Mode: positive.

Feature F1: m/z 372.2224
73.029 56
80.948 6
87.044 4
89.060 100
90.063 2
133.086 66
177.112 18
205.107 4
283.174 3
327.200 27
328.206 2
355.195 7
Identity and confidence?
C15H34NO9+; most likely C15H30O9 as [M+NH4]+. No structure assigned. RT 5.8 min.
Structure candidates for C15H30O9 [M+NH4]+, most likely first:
O=COCCOCCOCCOCCOCCOCCOCCO (in silico) (0.22)
O=C(O)CCOCCOCCOCCOCCOCCOCCO (0.05)
not listed (0.73)
Peak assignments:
73.029: C3H5O2+
87.044: C4H7O2+
89.060: C4H9O2+
133.086: C6H13O3+
177.112: C8H17O4+
327.200: C14H31O8+ (loss of CH3NO)
355.195: C15H31O9+ (loss of NH3)

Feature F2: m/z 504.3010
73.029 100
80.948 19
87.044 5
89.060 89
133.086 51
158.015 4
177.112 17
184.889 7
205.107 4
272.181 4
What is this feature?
C21H46NO12+; most likely C21H42O12 as [M+NH4]+. No structure assigned. Class: Carboxylic acids and derivatives. RT 5.8 min.
Peak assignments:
73.029: C3H5O2+
87.044: C4H7O2+
89.060: C4H9O2+
133.086: C6H13O3+
177.112: C8H17O4+
205.107: C9H17O5+

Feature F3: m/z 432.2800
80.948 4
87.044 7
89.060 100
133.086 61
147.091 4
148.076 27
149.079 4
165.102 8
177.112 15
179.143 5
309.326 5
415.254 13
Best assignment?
Ion formula C18H42NO10+; adduct and structure open. Class: Organooxygen compounds. RT 5.8 min.
Peak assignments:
87.044: C4H7O2+
89.060: C4H9O2+
133.086: C6H13O3+
177.112: C8H17O4+
179.143: C12H19O+
415.254: C18H39O10+ (loss of NH3)

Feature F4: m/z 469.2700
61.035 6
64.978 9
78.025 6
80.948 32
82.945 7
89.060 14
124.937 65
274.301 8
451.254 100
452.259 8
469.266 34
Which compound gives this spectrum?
No confident match or formula. RT 5.8 min.

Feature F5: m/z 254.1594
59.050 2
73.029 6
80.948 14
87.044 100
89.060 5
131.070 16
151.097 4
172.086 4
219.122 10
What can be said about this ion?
Ion formula C10H24NO6+; adduct and structure open. RT 5.9 min.
Peak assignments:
73.029: C3H5O2+
87.044: C4H7O2+
89.060: C4H9O2+
131.070: C6H11O3+
151.097: C6H15O4+
219.122: C10H19O5+ (loss of H2O + NH3)

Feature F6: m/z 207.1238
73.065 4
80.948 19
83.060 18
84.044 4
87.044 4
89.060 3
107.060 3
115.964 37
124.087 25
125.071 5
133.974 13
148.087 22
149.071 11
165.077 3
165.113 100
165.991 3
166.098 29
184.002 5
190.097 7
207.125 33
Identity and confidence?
Ion formula C10H15N4O+; adduct and structure open. RT 5.9 min.
Peak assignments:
83.060: C4H7N2+
124.087: C6H10N3+ (loss of C4H5NO)
125.071: C6H9N2O+ (loss of C4H6N2)
148.087: C8H10N3+ (loss of C2H5NO)
149.071: C8H9N2O+ (loss of C2H6N2)
165.113: C8H13N4+ (loss of C2H2O)
166.098: C8H12N3O+ (loss of C2H3N)
190.097: C10H12N3O+ (loss of NH3)
207.125: C10H15N4O+ (precursor)

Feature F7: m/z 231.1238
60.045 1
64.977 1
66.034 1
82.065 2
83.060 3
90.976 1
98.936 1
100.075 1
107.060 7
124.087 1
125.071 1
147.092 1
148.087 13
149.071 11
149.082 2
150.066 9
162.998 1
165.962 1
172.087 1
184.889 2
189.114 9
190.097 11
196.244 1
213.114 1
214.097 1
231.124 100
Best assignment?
Ion formula C12H15N4O+; adduct and structure open. RT 5.9 min.
Peak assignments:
66.034: C4H4N+
82.065: C5H8N+
83.060: C4H7N2+
100.075: C5H10NO+
107.060: C6H7N2+
124.087: C6H10N3+
125.071: C6H9N2O+
147.092: C9H11N2+ (loss of C3H4N2O)
148.087: C8H10N3+ (loss of C4H5NO)
149.071: C8H9N2O+ (loss of C4H6N2)
149.082: C7H9N4+ (loss of C5H6O)
150.066: C7H8N3O+ (loss of C5H7N)
172.087: C10H10N3+ (loss of C2H5NO)
189.114: C10H13N4+ (loss of C2H2O)
190.097: C10H12N3O+ (loss of C2H3N)
213.114: C12H13N4+ (loss of H2O)
214.097: C12H12N3O+ (loss of NH3)
231.124: C12H15N4O+ (precursor)

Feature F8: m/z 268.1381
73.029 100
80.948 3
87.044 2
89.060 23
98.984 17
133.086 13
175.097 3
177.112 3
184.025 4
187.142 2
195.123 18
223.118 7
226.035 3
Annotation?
C10H22NO7+; most likely C10H18O7 as [M+NH4]+. No structure assigned. RT 6.0 min.
Structure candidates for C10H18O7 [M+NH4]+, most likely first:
2-[2-[2-(2-formyloxyethoxy)ethoxy]ethoxy]ethyl formate, O=COCCOCCOCCOCCOC=O (0.44)
O=CC(=O)OCCOCCOCCOCCO (in silico) (0.06)
not listed (0.50)
Peak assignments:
73.029: C3H5O2+
89.060: C4H9O2+
133.086: C6H13O3+
195.123: C8H19O5+ (loss of C2H3NO2)
223.118: C9H19O6+ (loss of CH3NO)

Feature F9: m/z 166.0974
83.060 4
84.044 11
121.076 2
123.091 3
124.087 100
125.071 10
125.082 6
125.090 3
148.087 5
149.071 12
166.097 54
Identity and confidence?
Ion formula C8H12N3O+; adduct and structure open. RT 6.1 min.
Peak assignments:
83.060: C4H7N2+ (loss of C4H5NO)
84.044: C4H6NO+ (loss of C4H6N2)
124.087: C6H10N3+ (loss of C2H2O)
125.071: C6H9N2O+ (loss of C2H3N)
148.087: C8H10N3+ (loss of H2O)
149.071: C8H9N2O+ (loss of NH3)
166.097: C8H12N3O+ (precursor)

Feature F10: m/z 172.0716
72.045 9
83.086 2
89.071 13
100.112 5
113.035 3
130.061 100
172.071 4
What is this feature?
C6H10N3O3+; most likely C6H9N3O3 as [M+H]+. No structure assigned. RT 6.2 min.
Structure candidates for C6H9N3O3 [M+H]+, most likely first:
1-[2-(nitromethylidene)imidazolidin-1-yl]ethanone, CC(=O)N1CCNC1=C[N+](=O)[O-] (0.11)
not listed (0.89)
Peak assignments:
72.045: C3H6NO+
89.071: C3H9N2O+ (loss of C3HNO2)
130.061: C4H8N3O2+ (loss of C2H2O)
172.071: C6H10N3O3+ (precursor)

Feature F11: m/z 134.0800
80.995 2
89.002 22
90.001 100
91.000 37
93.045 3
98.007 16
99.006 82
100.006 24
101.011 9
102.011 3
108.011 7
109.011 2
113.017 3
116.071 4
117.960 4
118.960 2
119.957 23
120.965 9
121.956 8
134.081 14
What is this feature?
Unassigned. RT 6.2 min.

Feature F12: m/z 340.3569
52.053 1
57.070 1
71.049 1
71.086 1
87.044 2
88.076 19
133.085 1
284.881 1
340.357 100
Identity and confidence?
C22H46NO+; most likely C22H45NO as [M+H]+. No structure assigned. RT 6.2 min.
Structure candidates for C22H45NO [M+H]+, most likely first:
N-octadecylbutanamide, CCCCCCCCCCCCCCCCCCNC(=O)CCC (0.47)
2-methyl-N-octadecylpropanamide, CCCCCCCCCCCCCCCCCCNC(=O)C(C)C (0.04)
not listed (0.49)
Peak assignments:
57.070: C4H9+
71.049: C4H7O+
71.086: C5H11+
88.076: C4H10NO+
340.357: C22H46NO+ (precursor)

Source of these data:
Source given for the study: environmental samples
Acquired on: Q Exactive
Preparation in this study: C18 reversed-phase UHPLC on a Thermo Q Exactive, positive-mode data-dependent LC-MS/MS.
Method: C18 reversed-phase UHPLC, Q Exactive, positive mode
Title: EMP 500 Metabolomics
Tags: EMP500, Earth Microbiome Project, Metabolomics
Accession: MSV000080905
